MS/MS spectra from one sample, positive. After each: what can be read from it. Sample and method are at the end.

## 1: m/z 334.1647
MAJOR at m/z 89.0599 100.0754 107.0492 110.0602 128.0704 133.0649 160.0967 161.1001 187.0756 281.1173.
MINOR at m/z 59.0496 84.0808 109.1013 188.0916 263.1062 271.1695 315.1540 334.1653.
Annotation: Composition C18H24NO5+; not identified further. (p = 0.93). It comes off at 3.3 min.
Peaks:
- 334.1653 C18H24NO5+ (precursor)
- 281.1173 C18H17O3+ (loss of 2 H2O + NH3)
- 263.1062 C18H15O2+ (loss of H9NO3)
- 188.0916 C8H14NO4+ (loss of C10H10O)
- 187.0756 C12H11O2+ (loss of C6H13NO3)
- 160.0967 C7H14NO3+ (loss of C11H10O2)
- 133.0649 C9H9O+
- 109.1013 C8H13+
- 107.0492 C7H7O+
- 59.0496 C3H7O+

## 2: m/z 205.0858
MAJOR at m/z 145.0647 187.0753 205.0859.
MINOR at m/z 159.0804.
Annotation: Composition C12H13O3+; not identified further. (p = 1.00). It comes off at 3.3 min.
Peaks:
- 205.0859 C12H13O3+ (precursor)
- 187.0753 C12H11O2+ (loss of H2O)
- 159.0804 C11H11O+ (loss of CH2O2)
- 145.0647 C10H9O+ (loss of C2H4O2)

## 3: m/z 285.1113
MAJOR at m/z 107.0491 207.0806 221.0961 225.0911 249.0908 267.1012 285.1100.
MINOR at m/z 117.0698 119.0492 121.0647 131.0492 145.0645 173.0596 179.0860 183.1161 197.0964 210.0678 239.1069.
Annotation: Composition C17H17O4+; not identified further. (p = 1.00). It comes off at 3.3 min.
Peaks:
- 285.1100 C17H17O4+ (precursor)
- 267.1012 C17H15O3+ (loss of H2O)
- 249.0908 C17H13O2+ (loss of 2 H2O)
- 239.1069 C16H15O2+ (loss of CH2O2)
- 225.0911 C15H13O2+ (loss of C2H4O2)
- 221.0961 C16H13O+ (loss of CH2O2 + H2O)
- 207.0806 C15H11O+ (loss of C2H6O3)
- 197.0964 C14H13O+ (loss of C3H4O3)
- 183.1161 C14H15+ (loss of C3H2O4)
- 179.0860 C14H11+ (loss of C3H6O4)
- 173.0596 C11H9O2+ (loss of C6H8O2)
- 145.0645 C10H9O+ (loss of C7H8O3)
- 131.0492 C9H7O+ (loss of C8H10O3)
- 121.0647 C8H9O+ (loss of C9H8O3)
- 119.0492 C8H7O+ (loss of C9H10O3)
- 117.0698 C9H9+ (loss of C8H8O4)
- 107.0491 C7H7O+ (loss of C10H10O3)

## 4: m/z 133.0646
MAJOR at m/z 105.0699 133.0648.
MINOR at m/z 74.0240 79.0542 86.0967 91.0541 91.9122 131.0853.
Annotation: Composition C9H9O+; not identified further. (p = 1.00). It comes off at 3.3 min.
Peaks:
- 133.0648 C9H9O+ (precursor)
- 105.0699 C8H9+ (loss of CO)
- 91.0541 C7H7+ (loss of C2H2O)

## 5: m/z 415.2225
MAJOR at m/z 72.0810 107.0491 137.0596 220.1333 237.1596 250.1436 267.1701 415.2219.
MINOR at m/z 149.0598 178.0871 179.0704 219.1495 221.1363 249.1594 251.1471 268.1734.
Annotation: C23H31N2O5+; most likely C23H30N2O5 as [M+H]+. No structure assigned. Likely class: Phenols. (p = 1.00). It comes off at 3.3 min.
Candidates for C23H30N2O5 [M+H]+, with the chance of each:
- COc1cc(CCC(=O)NCCCCNC(=O)CCc2ccc(O)cc2)ccc1O (in silico) (0.21)
- not listed (0.79)
Peaks:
- 415.2219 C23H31N2O5+ (precursor)
- 267.1701 C14H23N2O3+ (loss of C9H8O2)
- 250.1436 C14H20NO3+ (loss of C9H11NO2)
- 249.1594 C14H21N2O2+ (loss of C9H10O3)
- 237.1596 C13H21N2O2+ (loss of C10H10O3)
- 220.1333 C13H18NO2+ (loss of C10H13NO3)
- 219.1495 C13H19N2O+ (loss of C10H12O4)
- 179.0704 C10H11O3+
- 149.0598 C9H9O2+
- 137.0596 C8H9O2+
- 107.0491 C7H7O+
- 72.0810 C4H10N+

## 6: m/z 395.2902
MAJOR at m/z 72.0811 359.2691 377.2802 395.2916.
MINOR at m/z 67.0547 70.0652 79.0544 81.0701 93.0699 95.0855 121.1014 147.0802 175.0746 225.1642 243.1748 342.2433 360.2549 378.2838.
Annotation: C22H39N2O4+; most likely C22H38N2O4 as [M+H]+. No structure assigned. (p = 0.93). It comes off at 3.3 min.
Peaks:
- 395.2916 C22H39N2O4+ (precursor)
- 377.2802 C22H37N2O3+ (loss of H2O)
- 359.2691 C22H35N2O2+ (loss of 2 H2O)
- 342.2433 C22H32NO2+ (loss of 2 H2O + NH3)
- 175.0746 C11H11O2+
- 147.0802 C10H11O+
- 121.1014 C9H13+
- 95.0855 C7H11+
- 93.0699 C7H9+
- 81.0701 C6H9+
- 79.0544 C6H7+
- 72.0811 C4H10N+
- 70.0652 C4H8N+
- 67.0547 C5H7+

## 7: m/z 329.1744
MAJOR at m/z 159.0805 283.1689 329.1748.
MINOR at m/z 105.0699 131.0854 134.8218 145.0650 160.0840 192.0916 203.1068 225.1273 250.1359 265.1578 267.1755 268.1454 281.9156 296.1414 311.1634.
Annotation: Composition C20H25O4+; not identified further. (p = 1.00). It comes off at 3.3 min.
Peaks:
- 329.1748 C20H25O4+ (precursor)
- 311.1634 C20H23O3+ (loss of H2O)
- 296.1414 C19H20O3+•
- 283.1689 C19H23O2+ (loss of CH2O2)
- 268.1454 C18H20O2+•
- 265.1578 C19H21O+ (loss of CH2O2 + H2O)
- 250.1359 C18H18O+•
- 225.1273 C16H17O+ (loss of C4H8O3)
- 203.1068 C13H15O2+ (loss of C7H10O2)
- 159.0805 C11H11O+ (loss of C9H14O3)
- 131.0854 C10H11+ (loss of C10H14O4)

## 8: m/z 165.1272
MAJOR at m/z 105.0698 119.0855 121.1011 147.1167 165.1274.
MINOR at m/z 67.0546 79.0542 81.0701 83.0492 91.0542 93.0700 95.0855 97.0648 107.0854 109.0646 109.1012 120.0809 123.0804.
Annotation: Formula only (level 4): ion C11H17O+; adduct uncertain. It comes off at 3.4 min.
Peaks:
- 165.1274 C11H17O+ (precursor)
- 147.1167 C11H15+ (loss of H2O)
- 123.0804 C8H11O+ (loss of C3H6)
- 121.1011 C9H13+ (loss of C2H4O)
- 119.0855 C9H11+ (loss of C2H6O)
- 109.1012 C8H13+ (loss of C3H4O)
- 109.0646 C7H9O+ (loss of C4H8)
- 107.0854 C8H11+ (loss of C3H6O)
- 105.0698 C8H9+ (loss of C3H8O)
- 97.0648 C6H9O+ (loss of C5H8)
- 95.0855 C7H11+ (loss of C4H6O)
- 93.0700 C7H9+ (loss of C4H8O)
- 91.0542 C7H7+ (loss of C4H10O)
- 83.0492 C5H7O+ (loss of C6H10)
- 81.0701 C6H9+ (loss of C5H8O)
- 79.0542 C6H7+ (loss of C5H10O)
- 67.0546 C5H7+ (loss of C6H10O)

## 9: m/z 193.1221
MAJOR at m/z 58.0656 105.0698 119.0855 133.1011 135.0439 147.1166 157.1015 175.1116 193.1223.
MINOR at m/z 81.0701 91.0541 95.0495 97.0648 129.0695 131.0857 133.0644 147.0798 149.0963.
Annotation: Composition C12H17O2+; not identified further. (p = 1.00). It comes off at 3.4 min.
Peaks:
- 193.1223 C12H17O2+ (precursor)
- 175.1116 C12H15O+ (loss of H2O)
- 157.1015 C12H13+ (loss of 2 H2O)
- 149.0963 C10H13O+ (loss of C2H4O)
- 147.1166 C11H15+ (loss of CH2O2)
- 147.0798 C10H11O+ (loss of C2H6O)
- 135.0439 C8H7O2+ (loss of C4H10)
- 133.1011 C10H13+ (loss of C2H4O2)
- 133.0644 C9H9O+ (loss of C3H8O)
- 131.0857 C10H11+ (loss of C2H6O2)
- 129.0695 C10H9+ (loss of C2H8O2)
- 119.0855 C9H11+ (loss of C3H6O2)
- 105.0698 C8H9+ (loss of C4H8O2)
- 97.0648 C6H9O+ (loss of C6H8O)
- 95.0495 C6H7O+ (loss of C6H10O)
- 91.0541 C7H7+ (loss of C5H10O2)
- 81.0701 C6H9+ (loss of C6H8O2)

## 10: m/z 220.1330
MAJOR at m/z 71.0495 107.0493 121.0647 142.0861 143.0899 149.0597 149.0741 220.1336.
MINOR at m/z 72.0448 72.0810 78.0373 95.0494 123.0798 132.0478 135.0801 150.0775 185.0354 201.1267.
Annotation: Composition C13H18NO2+; not identified further. (p = 0.98). It comes off at 3.4 min.
Peaks:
- 220.1336 C13H18NO2+ (precursor)
- 149.0597 C9H9O2+ (loss of C4H9N)
- 142.0861 C7H12NO2+ (loss of C6H6)
- 135.0801 C9H11O+ (loss of C4H7NO)
- 123.0798 C8H11O+ (loss of C5H7NO)
- 121.0647 C8H9O+ (loss of C5H9NO)
- 107.0493 C7H7O+ (loss of C6H11NO)
- 95.0494 C6H7O+ (loss of C7H11NO)
- 72.0810 C4H10N+ (loss of C9H8O2)
- 72.0448 C3H6NO+ (loss of C10H12O)
- 71.0495 C4H7O+ (loss of C9H11NO)

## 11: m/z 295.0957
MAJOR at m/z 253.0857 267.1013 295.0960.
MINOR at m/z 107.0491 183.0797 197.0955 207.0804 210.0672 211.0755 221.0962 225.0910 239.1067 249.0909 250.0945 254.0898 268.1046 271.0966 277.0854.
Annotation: Composition C18H15O4+; not identified further. (p = 1.00). It comes off at 3.4 min.
Peaks:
- 295.0960 C18H15O4+ (precursor)
- 277.0854 C18H13O3+ (loss of H2O)
- 267.1013 C17H15O3+ (loss of CO)
- 253.0857 C16H13O3+ (loss of C2H2O)
- 249.0909 C17H13O2+ (loss of CH2O2)
- 239.1067 C16H15O2+ (loss of C2O2)
- 225.0910 C15H13O2+ (loss of C3H2O2)
- 221.0962 C16H13O+ (loss of C2H2O3)
- 211.0755 C14H11O2+ (loss of C4H4O2)
- 207.0804 C15H11O+ (loss of C3H4O3)
- 107.0491 C7H7O+ (loss of C11H8O3)

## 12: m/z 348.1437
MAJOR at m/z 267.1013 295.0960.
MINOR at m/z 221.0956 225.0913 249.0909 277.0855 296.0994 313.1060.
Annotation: Composition C18H22NO6+; not identified further. (p = 0.99). It comes off at 3.4 min.
Peaks:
- 313.1060 C18H17O5+ (loss of H2O + NH3)
- 295.0960 C18H15O4+ (loss of 2 H2O + NH3)
- 277.0855 C18H13O3+ (loss of H9NO3)
- 267.1013 C17H15O3+ (loss of CH7NO3)
- 249.0909 C17H13O2+ (loss of CH9NO4)
- 225.0913 C15H13O2+ (loss of C3H9NO4)
- 221.0956 C16H13O+ (loss of C2H9NO5)

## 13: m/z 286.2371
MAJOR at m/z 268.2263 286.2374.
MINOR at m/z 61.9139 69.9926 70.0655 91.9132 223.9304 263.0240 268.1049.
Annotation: C16H32NO3+; most likely C16H31NO3 as [M+H]+. No structure assigned. (p = 0.90). It comes off at 3.4 min.
Candidates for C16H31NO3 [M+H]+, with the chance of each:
- CC1NC(CCCCCCCCCC(=O)O)CCC1O (in silico) (0.16)
- 10-hydroxy-11-piperidin-1-ylundecanoic acid, O=C(O)CCCCCCCCC(O)CN1CCCCC1 (0.07)
- not listed (0.77)
Peaks:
- 286.2374 C16H32NO3+ (precursor)
- 268.2263 C16H30NO2+ (loss of H2O)
- 70.0655 C4H8N+
- 69.9926 C2NO2+

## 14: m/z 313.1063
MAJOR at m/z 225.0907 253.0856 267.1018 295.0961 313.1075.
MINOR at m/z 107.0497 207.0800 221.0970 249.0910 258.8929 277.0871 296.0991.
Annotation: C18H17O5+; most likely C18H16O5 as [M+H]+. No structure assigned. (p = 0.90). It comes off at 3.4 min.
Peaks:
- 313.1075 C18H17O5+ (precursor)
- 295.0961 C18H15O4+ (loss of H2O)
- 277.0871 C18H13O3+ (loss of 2 H2O)
- 267.1018 C17H15O3+ (loss of CH2O2)
- 253.0856 C16H13O3+ (loss of C2H4O2)
- 249.0910 C17H13O2+ (loss of CH2O2 + H2O)
- 225.0907 C15H13O2+ (loss of C3H4O3)
- 221.0970 C16H13O+ (loss of C2H4O4)

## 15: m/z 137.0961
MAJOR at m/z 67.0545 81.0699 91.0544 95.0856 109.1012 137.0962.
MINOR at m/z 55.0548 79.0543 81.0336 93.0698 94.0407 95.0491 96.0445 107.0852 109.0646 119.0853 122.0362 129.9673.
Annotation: Composition C9H13O+; not identified further. (p = 1.00). It comes off at 3.5 min.
Peaks:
- 137.0962 C9H13O+ (precursor)
- 119.0853 C9H11+ (loss of H2O)
- 109.1012 C8H13+ (loss of CO)
- 109.0646 C7H9O+ (loss of C2H4)
- 107.0852 C8H11+ (loss of CH2O)
- 95.0856 C7H11+ (loss of C2H2O)
- 95.0491 C6H7O+ (loss of C3H6)
- 93.0698 C7H9+ (loss of C2H4O)
- 91.0544 C7H7+ (loss of C2H6O)
- 81.0699 C6H9+ (loss of C3H4O)
- 81.0336 C5H5O+ (loss of C4H8)
- 79.0543 C6H7+ (loss of C3H6O)
- 67.0545 C5H7+ (loss of C4H6O)
- 55.0548 C4H7+ (loss of C5H6O)

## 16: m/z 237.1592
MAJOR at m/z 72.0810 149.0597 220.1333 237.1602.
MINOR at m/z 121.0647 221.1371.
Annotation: C13H21N2O2+; most likely C13H20N2O2 as [M+H]+. No structure assigned. (p = 0.99). It comes off at 3.5 min.
Candidates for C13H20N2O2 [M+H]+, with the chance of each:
- N-(4-aminobutyl)-3-(2-hydroxyphenyl)propanamide, NCCCCNC(=O)CCc1ccccc1O (0.10)
- N-(4-aminobutyl)-3-(4-hydroxyphenyl)propanimidic acid, NCCCCNC(=O)CCc1ccc(O)cc1 (0.08)
- NCCCCNC(=O)CCc1cccc(O)c1 (in silico) (0.03)
- not listed (0.79)
Peaks:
- 237.1602 C13H21N2O2+ (precursor)
- 220.1333 C13H18NO2+ (loss of NH3)
- 149.0597 C9H9O2+ (loss of C4H12N2)
- 121.0647 C8H9O+ (loss of C5H12N2O)
- 72.0810 C4H10N+ (loss of C9H11NO2)

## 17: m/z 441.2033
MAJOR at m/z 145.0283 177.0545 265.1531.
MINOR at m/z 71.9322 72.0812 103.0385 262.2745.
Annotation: [M+H]+ of C24H28N2O6: Diferuloyl putrescine, COc1cc(C=CC(=O)NCCCCNC(=O)C=Cc2ccc(O)c(OC)c2)ccc1O. (p = 0.93). It comes off at 3.5 min.
Candidates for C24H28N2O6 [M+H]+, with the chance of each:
- Diferuloyl putrescine, COc1cc(C=CC(=O)NCCCCNC(=O)C=Cc2ccc(O)c(OC)c2)ccc1O (0.93)
- not listed (0.07)
Peaks:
- 177.0545 C10H9O3+ feruloyl acylium
- 145.0283 C9H5O2+
- 103.0385 C4H7O3+

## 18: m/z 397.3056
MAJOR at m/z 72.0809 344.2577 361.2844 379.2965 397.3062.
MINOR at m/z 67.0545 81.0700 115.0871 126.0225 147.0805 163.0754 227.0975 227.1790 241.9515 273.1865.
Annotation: C22H41N2O4+; most likely C22H40N2O4 as [M+H]+. No structure assigned. Likely class: Fatty Acyls. (p = 0.87). It comes off at 3.6 min.
Candidates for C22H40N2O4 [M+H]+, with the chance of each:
- CCCCCC(O)C=CC1C(O)CC(=O)C1CCCCC(=O)NCCCCN (in silico) (0.13)
- not listed (0.87)
Peaks:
- 397.3062 C22H41N2O4+ (precursor)
- 379.2965 C22H39N2O3+ (loss of H2O)
- 361.2844 C22H37N2O2+ (loss of 2 H2O)
- 344.2577 C22H34NO2+ (loss of 2 H2O + NH3)
- 163.0754 C10H11O2+
- 147.0805 C10H11O+
- 115.0871 C5H11N2O+
- 81.0700 C6H9+
- 72.0809 C4H10N+
- 67.0545 C5H7+

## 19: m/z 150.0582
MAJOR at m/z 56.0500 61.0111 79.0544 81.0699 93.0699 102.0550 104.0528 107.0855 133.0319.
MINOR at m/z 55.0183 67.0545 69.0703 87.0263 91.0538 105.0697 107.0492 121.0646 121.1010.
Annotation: [M+H]+ of C5H11NO2S: Methionine, CSCCC(N)C(=O)O. Likely class: Carboxylic acids and derivatives. (p = 0.97). It comes off at 3.6 min.
Candidates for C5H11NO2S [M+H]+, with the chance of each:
- Methionine, CSCCC(N)C(=O)O (0.97)
- not listed (0.03)
Peaks:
- 133.0319 C5H9O2S+ (loss of NH3)
- 104.0528 C4H10NS+ (loss of CH2O2)
- 102.0550 C4H8NO2+ (loss of CH4S)
- 87.0263 C4H7S+ (loss of CH5NO2)
- 69.0703 C5H9+ (loss of H3NO2S)
- 67.0545 C5H7+ (loss of H5NO2S)
- 61.0111 C2H5S+ (loss of C3H7NO2)
- 56.0500 C3H6N+ (loss of C2H6O2S)
- 55.0183 C3H3O+ (loss of C2H9NOS)

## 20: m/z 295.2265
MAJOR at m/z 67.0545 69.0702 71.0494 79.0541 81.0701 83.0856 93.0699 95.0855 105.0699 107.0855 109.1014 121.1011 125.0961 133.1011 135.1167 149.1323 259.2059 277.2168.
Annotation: Composition C18H31O3+; not identified further. (p = 1.00). It comes off at 3.6 min.
Peaks:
- 277.2168 C18H29O2+ (loss of H2O)
- 259.2059 C18H27O+ (loss of 2 H2O)
- 149.1323 C11H17+ (loss of C7H14O3)
- 135.1167 C10H15+ (loss of C8H16O3)
- 133.1011 C10H13+ (loss of C8H18O3)
- 125.0961 C8H13O+ (loss of C10H18O2)
- 121.1011 C9H13+ (loss of C9H18O3)
- 109.1014 C8H13+ (loss of C10H18O3)
- 107.0855 C8H11+ (loss of C10H20O3)
- 105.0699 C8H9+ (loss of C10H22O3)
- 95.0855 C7H11+
- 93.0699 C7H9+
- 83.0856 C6H11+
- 81.0701 C6H9+
- 79.0541 C6H7+
- 71.0494 C4H7O+
- 69.0702 C5H9+
- 67.0545 C5H7+

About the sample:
Organism: Mus musculus
Instrument: Q Exactive
Run details: latitude and longitude as deposited: 40.10 N, 107.25 W; social defeat: SD; setting: normal light:dark cycle; method: C18 reverse phase, positive mode, Q Exactive; treatment: vehicle (borate-buffered saline); material: feces; time: day -1; strain: C57BL/6N
Data set: ONR Primary - Stool
